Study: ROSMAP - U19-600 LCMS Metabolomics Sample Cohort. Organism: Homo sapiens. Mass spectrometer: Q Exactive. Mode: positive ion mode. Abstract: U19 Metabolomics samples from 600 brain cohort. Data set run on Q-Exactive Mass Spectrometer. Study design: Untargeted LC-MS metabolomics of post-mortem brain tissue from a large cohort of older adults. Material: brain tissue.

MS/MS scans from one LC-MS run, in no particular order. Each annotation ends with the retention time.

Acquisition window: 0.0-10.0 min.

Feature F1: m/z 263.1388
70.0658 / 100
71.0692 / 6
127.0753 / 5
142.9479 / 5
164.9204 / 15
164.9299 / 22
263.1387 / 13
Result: Likely formula C14H18N2O3 ([M+H]+, ion C14H19N2O3+). (p = 0.98). RT 82 s.
Fragment ions: 70.0658 C4H8N+; 127.0753 C7H11O2+; 263.1387 precursor
Chance of each structure for C14H18N2O3 [M+H]+: 0.46 Prolylyphenylalanine, O=C(O)C(Cc1ccccc1)NC(=O)C1CCCN1; 0.54 none of these

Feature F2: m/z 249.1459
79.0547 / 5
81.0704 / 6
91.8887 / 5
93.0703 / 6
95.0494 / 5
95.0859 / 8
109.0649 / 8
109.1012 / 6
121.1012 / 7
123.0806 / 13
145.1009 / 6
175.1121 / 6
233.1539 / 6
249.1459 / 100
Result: Likely formula C13H22O3 ([M+Na]+, ion C13H22NaO3+). This ion alone may not settle the call. (p = 0.92). RT 196 s.
Fragment ions: 79.0547 C6H7+; 81.0704 C6H9+; 93.0703 C7H9+; 95.0494 C6H7O+; 95.0859 C7H11+; 109.0649 C7H9O+; 109.1012 C8H13+; 121.1012 C9H13+; 123.0806 C8H11O+; 145.1009 C11H13+; 175.1121 C12H15O+ (CH7NaO2 lost); 249.1459 precursor

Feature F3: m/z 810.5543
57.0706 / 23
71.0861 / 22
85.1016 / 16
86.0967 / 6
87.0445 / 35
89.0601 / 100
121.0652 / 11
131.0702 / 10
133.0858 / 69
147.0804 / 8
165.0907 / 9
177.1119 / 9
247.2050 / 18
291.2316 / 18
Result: Likely formula C41H76O14 ([M+NH4]+, ion C41H80NO14+). Likely class: Phenol ethers. (p = 0.92). RT 343 s.
Fragment ions: 57.0706 C4H9+; 71.0861 C5H11+; 85.1016 C6H13+; 87.0445 C4H7O2+; 89.0601 C4H9O2+; 121.0652 C8H9O+; 131.0702 C6H11O3+; 133.0858 C6H13O3+; 147.0804 C10H11O+; 165.0907 C10H13O2+; 177.1119 C8H17O4+; 291.2316 C19H31O2+
Chance of each structure for C41H76O14 [M+NH4]+: 0.46 CCCCCCCCCc1ccc(OCCOCCOCCOCCOCCOCCOCCOCCOCCOCCOCCOCCOCCO)cc1; 0.07 CCCCCCC(C)(C)c1ccc(OCCOCCOCCOCCOCCOCCOCCOCCOCCOCCOCCOCCOCCO)cc1; 0.05 CCC(C)CCC(CC)c1ccc(OCCOCCOCCOCCOCCOCCOCCOCCOCCOCCOCCOCCOCCO)cc1; 0.04 CCCCCC(C)(CC)c1ccc(OCCOCCOCCOCCOCCOCCOCCOCCOCCOCCOCCOCCOCCO)cc1; 0.38 none of these

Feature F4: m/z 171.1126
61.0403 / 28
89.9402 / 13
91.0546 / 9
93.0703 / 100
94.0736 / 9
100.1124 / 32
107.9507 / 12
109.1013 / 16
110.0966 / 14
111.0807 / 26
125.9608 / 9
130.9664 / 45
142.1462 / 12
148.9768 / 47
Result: Likely formula C8H14N2O2 ([M+H]+, ion C8H15N2O2+). (p = 0.95). RT 116 s.
Fragment ions: 91.0546 C7H7+ (CH8N2O2 lost); 93.0703 C7H9+ (CH6N2O2 lost); 100.1124 C6H14N+ (C2HNO2 lost); 110.0966 C7H12N+ (CH3NO2 lost); 111.0807 C7H11O+ (CH4N2O lost)

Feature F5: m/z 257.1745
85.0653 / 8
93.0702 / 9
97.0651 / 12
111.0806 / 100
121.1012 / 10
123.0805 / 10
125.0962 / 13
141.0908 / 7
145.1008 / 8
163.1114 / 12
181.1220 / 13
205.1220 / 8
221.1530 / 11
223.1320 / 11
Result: Composition C14H25O4+; not identified further. (p = 0.98). RT 149 s.
Fragment ions: 85.0653 C5H9O+; 93.0702 C7H9+; 97.0651 C6H9O+; 111.0806 C7H11O+; 121.1012 C9H13+; 123.0805 C8H11O+; 125.0962 C8H13O+; 141.0908 C8H13O2+; 145.1008 C11H13+; 163.1114 C11H15O+ (C3H10O3 lost); 181.1220 C11H17O2+ (C3H8O2 lost); 205.1220 C13H17O2+ (CH8O2 lost); 221.1530 C14H21O2+ (2 H2O lost)

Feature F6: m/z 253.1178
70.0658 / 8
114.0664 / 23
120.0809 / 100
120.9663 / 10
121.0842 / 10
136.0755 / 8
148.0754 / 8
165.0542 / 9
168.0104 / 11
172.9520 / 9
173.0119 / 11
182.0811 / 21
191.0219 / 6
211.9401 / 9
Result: Likely formula C12H16N2O4 ([M+H]+, ion C12H17N2O4+). (p = 0.94). RT 28 s.
Fragment ions: 70.0658 C4H8N+; 120.0809 C8H10N+; 136.0755 C8H10NO+; 148.0754 C9H10NO+; 165.0542 C9H9O3+ (C3H8N2O lost); 182.0811 C9H12NO3+ (C3H5NO lost)

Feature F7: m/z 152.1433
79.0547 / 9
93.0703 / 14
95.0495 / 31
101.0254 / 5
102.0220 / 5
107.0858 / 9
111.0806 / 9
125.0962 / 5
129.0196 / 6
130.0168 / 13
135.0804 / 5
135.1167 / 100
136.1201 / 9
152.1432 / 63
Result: Composition C10H18N+; not identified further. (p = 1.00). RT 139 s.
Fragment ions: 79.0547 C6H7+ (C4H11N lost); 93.0703 C7H9+ (C3H9N lost); 107.0858 C8H11+ (C2H7N lost); 135.1167 C10H15+ (NH3 lost); 152.1432 precursor

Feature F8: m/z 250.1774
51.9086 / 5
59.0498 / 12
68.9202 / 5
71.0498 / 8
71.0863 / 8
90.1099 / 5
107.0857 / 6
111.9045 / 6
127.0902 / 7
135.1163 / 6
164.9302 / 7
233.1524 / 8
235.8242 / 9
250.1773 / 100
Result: Composition C13H25NNaO2+; not identified further. This ion alone may not settle the call. (p = 0.97). RT 242 s.
Fragment ions: 59.0498 C3H7O+; 71.0498 C4H7O+; 71.0863 C5H11+; 107.0857 C8H11+; 135.1163 C10H15+; 233.1524 C13H22NaO2+ (NH3 lost); 250.1773 precursor

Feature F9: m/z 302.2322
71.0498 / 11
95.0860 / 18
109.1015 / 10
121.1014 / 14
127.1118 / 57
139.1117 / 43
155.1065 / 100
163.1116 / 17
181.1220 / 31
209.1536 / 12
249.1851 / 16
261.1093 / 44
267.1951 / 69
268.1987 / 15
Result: Likely formula C16H28O4 ([M+NH4]+, ion C16H32NO4+). (p = 0.97). RT 225 s.
Fragment ions: 71.0498 C4H7O+; 95.0860 C7H11+; 109.1015 C8H13+; 121.1014 C9H13+; 127.1118 C8H15O+; 139.1117 C9H15O+; 155.1065 C9H15O2+; 163.1116 C11H15O+; 209.1536 C13H21O2+ (C3H11NO2 lost); 249.1851 C16H25O2+ (2 H2O + NH3 lost); 267.1951 C16H27O3+ (H2O + NH3 lost)

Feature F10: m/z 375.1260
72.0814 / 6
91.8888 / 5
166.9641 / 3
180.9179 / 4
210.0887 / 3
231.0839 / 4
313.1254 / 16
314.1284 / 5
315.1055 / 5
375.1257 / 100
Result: Likely formula C14H24O10 ([M+Na]+, ion C14H24NaO10+). This ion alone may not settle the call. (p = 0.92). RT 70 s.
Fragment ions: 210.0887 C11H14O4+•; 231.0839 C8H16NaO6+; 313.1254 C13H22NaO7+ (CH2O3 lost); 315.1055 C12H20NaO8+ (C2H4O2 lost); 375.1257 precursor

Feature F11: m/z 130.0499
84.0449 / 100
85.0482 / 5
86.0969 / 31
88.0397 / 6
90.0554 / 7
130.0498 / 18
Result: Composition C5H8NO3+; not identified further. Likely class: Carboxylic acids and derivatives. May be an in-source fragment. (p = 1.00). RT 19 s.
Fragment ions: 84.0449 C4H6NO+ (CH2O2 lost); 88.0397 C3H6NO2+ (C2H2O lost); 130.0498 precursor

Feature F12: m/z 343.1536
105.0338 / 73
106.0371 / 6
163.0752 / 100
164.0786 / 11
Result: Composition C20H23O5+; not identified further. Likely class: Benzene and substituted derivatives. (p = 1.00). RT 329 s.
Fragment ions: 105.0338 C7H5O+; 163.0752 C10H11O2+

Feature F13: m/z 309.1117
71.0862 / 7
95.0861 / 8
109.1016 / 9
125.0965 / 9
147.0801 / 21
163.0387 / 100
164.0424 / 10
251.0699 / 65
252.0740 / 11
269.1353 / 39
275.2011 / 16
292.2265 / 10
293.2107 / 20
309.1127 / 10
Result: Likely formula C19H16O4 ([M+H]+, ion C19H17O4+). (p = 0.98). RT 271 s.
Fragment ions: 95.0861 C7H11+; 147.0801 C10H11O+; 163.0387 C9H7O3+; 251.0699 C16H11O3+ (C3H6O lost); 309.1127 precursor

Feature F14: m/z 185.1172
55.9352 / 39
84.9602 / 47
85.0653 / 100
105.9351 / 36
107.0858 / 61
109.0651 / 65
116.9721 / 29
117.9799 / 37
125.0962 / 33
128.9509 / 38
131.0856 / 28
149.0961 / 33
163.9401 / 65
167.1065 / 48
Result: Likely formula C10H16O3 ([M+H]+, ion C10H17O3+). (p = 0.90). RT 87 s.
Fragment ions: 85.0653 C5H9O+; 107.0858 C8H11+ (C2H6O3 lost); 109.0651 C7H9O+ (C3H8O2 lost); 125.0962 C8H13O+ (C2H4O2 lost); 131.0856 C10H11+ (3 H2O lost); 149.0961 C10H13O+ (2 H2O lost); 167.1065 C10H15O2+ (H2O lost)

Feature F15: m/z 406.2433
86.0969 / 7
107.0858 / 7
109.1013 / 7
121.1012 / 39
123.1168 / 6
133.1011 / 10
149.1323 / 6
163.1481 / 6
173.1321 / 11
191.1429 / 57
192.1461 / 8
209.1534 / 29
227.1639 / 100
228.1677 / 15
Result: Likely formula C19H32O8 ([M+NH4]+, ion C19H36NO8+). (p = 0.97). RT 165 s.
Fragment ions: 107.0858 C8H11+; 109.1013 C8H13+; 121.1012 C9H13+; 123.1168 C9H15+; 133.1011 C10H13+; 149.1323 C11H17+; 163.1481 C12H19+; 173.1321 C13H17+; 191.1429 C13H19O+; 209.1534 C13H21O2+; 227.1639 C13H23O3+

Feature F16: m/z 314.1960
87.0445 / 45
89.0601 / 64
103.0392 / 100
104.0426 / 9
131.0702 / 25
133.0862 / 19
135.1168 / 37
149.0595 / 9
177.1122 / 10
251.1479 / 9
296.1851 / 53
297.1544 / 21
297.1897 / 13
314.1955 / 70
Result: Composition C16H28NO5+; not identified further. (p = 0.93). RT 116 s.
Fragment ions: 87.0445 C4H7O2+; 89.0601 C4H9O2+; 103.0392 C4H7O3+; 131.0702 C6H11O3+; 133.0862 C6H13O3+; 135.1168 C10H15+; 149.0595 C9H9O2+; 177.1122 C8H17O4+; 296.1851 C16H26NO4+ (H2O lost); 314.1955 precursor

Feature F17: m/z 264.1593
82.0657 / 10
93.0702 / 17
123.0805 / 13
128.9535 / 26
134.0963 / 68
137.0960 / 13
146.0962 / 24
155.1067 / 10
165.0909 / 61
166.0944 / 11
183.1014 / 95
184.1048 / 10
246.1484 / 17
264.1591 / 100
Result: Composition C15H22NO3+; not identified further. (p = 0.99). RT 249 s.
Fragment ions: 82.0657 C5H8N+; 93.0702 C7H9+; 123.0805 C8H11O+; 134.0963 C9H12N+; 137.0960 C9H13O+; 146.0962 C10H12N+; 155.1067 C9H15O2+; 165.0909 C10H13O2+ (C5H9NO lost); 183.1014 C10H15O3+ (C5H7N lost); 246.1484 C15H20NO2+ (H2O lost); 264.1591 precursor

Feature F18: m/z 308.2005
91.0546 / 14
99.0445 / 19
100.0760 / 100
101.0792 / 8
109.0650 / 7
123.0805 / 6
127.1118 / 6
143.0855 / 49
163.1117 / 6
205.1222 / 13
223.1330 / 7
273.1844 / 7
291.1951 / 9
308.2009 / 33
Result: Composition C21H26NO+; not identified further. (p = 1.00). RT 228 s.
Fragment ions: 91.0546 C7H7+; 100.0760 C5H10NO+; 109.0650 C7H9O+; 123.0805 C8H11O+; 127.1118 C8H15O+; 143.0855 C11H11+; 163.1117 C11H15O+; 308.2009 precursor
Chance of each structure for C21H27NO2 [M+H-H2O]+: 0.04 CCC(=O)N(C)CC(C)C(O)(Cc1ccccc1)c1ccccc1; 0.03 3-methyl-4-morpholin-4-yl-1,2-diphenylbutan-2-ol, CC(CN1CCOCC1)C(O)(Cc1ccccc1)c1ccccc1; 0.03 Norpropoxyphene, CCC(=O)OC(Cc1ccccc1)(c1ccccc1)C(C)CNC; 0.90 none of these

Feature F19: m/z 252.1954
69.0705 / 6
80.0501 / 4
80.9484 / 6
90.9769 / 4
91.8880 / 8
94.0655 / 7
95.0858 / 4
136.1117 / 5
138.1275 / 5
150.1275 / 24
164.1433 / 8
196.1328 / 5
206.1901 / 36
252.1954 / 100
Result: Composition C15H26NO2+; not identified further. (p = 1.00). RT 334 s.
Fragment ions: 69.0705 C5H9+; 80.0501 C5H6N+; 94.0655 C6H8N+; 95.0858 C7H11+; 136.1117 C9H14N+; 138.1275 C9H16N+; 150.1275 C10H16N+; 164.1433 C11H18N+ (C4H8O2 lost); 196.1328 C11H18NO2+ (C4H8 lost); 206.1901 C14H24N+ (CH2O2 lost); 252.1954 precursor

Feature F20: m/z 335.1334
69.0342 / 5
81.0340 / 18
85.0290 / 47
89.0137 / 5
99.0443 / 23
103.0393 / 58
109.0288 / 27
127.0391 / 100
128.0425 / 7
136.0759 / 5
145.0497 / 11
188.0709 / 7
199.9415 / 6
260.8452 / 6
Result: Likely formula C14H22O9 ([M+H]+, ion C14H23O9+). (p = 0.76). RT 70 s.
Fragment ions: 69.0342 C4H5O+; 81.0340 C5H5O+; 85.0290 C4H5O2+; 99.0443 C5H7O2+; 103.0393 C4H7O3+; 109.0288 C6H5O2+; 127.0391 C6H7O3+; 145.0497 C6H9O4+
